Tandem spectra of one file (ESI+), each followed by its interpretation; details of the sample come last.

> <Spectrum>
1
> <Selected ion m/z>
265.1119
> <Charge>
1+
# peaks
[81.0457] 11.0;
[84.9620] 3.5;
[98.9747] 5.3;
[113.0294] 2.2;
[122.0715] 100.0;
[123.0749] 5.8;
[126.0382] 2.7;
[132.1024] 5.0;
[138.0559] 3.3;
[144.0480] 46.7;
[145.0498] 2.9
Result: Composition C12H17N4OS+; not identified further. Likely class: Diazines. Confidence 1.00. Observed at 0.3 min.
Peaks: 144.0480 C6H10NOS+ (loss of C6H7N3); 122.0715 C6H8N3+ (loss of C6H9NOS); 81.0457 C4H5N2+ (loss of C8H12N2OS)

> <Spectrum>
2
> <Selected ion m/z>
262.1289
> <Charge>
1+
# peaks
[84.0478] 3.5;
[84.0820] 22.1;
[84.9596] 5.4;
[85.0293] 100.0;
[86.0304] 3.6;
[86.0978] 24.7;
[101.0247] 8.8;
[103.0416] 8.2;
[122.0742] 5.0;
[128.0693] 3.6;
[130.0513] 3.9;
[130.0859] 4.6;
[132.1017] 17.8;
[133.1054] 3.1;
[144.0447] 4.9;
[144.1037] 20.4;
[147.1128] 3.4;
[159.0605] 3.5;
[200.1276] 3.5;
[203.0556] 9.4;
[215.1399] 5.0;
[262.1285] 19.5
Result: Fragments are those of a acylcarnitine. Mass fits CAR 4:1;O2, C11H19NO6, as [M+H]+. Observed at 0.5 min.
Peaks: 262.1285 precursor; 203.0556 C8H11O6+ (loss of C3H9N); 144.0447 C9H6NO+ (loss of C2H14O5); 132.1017 C6H14NO2+ (loss of C5H6O4); 130.0859 C6H12NO2+ (loss of C5H8O4); 85.0293 C4H5O2+ (loss of C7H15NO4)

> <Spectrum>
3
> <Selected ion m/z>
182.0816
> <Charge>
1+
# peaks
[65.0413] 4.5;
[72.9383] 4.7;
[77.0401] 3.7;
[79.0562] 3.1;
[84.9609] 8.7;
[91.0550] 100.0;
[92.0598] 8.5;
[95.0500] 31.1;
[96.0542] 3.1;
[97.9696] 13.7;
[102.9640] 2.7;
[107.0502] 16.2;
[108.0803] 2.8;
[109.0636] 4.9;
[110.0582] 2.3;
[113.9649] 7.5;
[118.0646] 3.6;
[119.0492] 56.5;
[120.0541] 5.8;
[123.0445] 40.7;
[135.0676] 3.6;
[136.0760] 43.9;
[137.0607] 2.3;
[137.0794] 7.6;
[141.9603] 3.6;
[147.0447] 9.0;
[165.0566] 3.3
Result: Neutral formula C9H11NO3 ([M+H]+); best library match Tyrosine, SMILES NC(Cc1ccc(O)cc1)C(=O)O. Compound class: Organic acids and derivatives > Carboxylic acids and derivatives. Observed at 0.6 min.
Peaks: 147.0447 C9H7O2+ (loss of H2O + NH3); 137.0607 C8H9O2+ (loss of CH3NO); 136.0760 C8H10NO+ tyrosine immonium; 123.0445 C7H7O2+ (loss of C2H5NO); 119.0492 C8H7O+ (loss of CH5NO2); 118.0646 C8H8N+ (loss of CH2O2 + H2O); 107.0502 C7H7O+ hydroxybenzyl; 95.0500 C6H7O+ (piece *c1ccc(O)cc1); 91.0550 C7H7+ benzyl/tropylium

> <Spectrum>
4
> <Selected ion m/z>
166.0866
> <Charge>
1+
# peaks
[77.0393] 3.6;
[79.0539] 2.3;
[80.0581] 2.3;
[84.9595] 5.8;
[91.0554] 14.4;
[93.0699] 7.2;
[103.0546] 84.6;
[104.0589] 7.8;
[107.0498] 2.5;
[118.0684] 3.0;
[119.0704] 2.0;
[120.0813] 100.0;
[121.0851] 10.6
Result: Neutral formula C9H11NO2 ([M+H]+); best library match Phenylalanine, SMILES c1ccccc1CC(N)C(=O)O. Class: Organic acids and derivatives / Carboxylic acids and derivatives. Observed at 1.0 min.
Peaks: 120.0813 C8H10N+ phenylalanine immonium; 107.0498 C7H7O+ (loss of C2H5NO); 103.0546 C8H7+ (loss of CH5NO2); 93.0699 C7H9+ (piece *Cc1ccccc1); 91.0554 C7H7+ benzyl/tropylium; 79.0539 C6H7+ (piece *c1ccccc1)

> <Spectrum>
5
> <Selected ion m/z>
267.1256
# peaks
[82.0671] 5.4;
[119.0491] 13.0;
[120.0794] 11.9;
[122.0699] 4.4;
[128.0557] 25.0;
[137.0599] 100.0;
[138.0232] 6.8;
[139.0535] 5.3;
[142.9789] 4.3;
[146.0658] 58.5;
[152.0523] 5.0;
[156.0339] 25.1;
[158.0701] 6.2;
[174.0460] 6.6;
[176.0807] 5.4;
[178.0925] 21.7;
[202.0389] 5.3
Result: No annotation. Observed at 1.4 min.

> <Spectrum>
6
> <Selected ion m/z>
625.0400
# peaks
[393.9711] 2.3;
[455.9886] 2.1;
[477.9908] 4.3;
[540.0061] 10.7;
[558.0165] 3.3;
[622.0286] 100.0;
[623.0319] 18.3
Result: No annotation. Observed at 2.1 min.

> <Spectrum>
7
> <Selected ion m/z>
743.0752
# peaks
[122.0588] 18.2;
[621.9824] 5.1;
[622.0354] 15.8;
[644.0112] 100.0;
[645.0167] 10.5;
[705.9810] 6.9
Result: Not annotated. Observed at 2.3 min.

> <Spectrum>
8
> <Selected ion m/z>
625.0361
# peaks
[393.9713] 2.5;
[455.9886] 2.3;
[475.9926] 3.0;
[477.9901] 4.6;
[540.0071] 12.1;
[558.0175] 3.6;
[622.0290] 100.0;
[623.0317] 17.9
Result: No confident match or formula. Observed at 2.6 min.

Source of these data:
Organism: Acinonyx jubatus
MS platform: maXis
Sample metadata: health: healthy; material: feces; method: C18 positive ESI maXis; treatment: original diet (Special Beef)
Project: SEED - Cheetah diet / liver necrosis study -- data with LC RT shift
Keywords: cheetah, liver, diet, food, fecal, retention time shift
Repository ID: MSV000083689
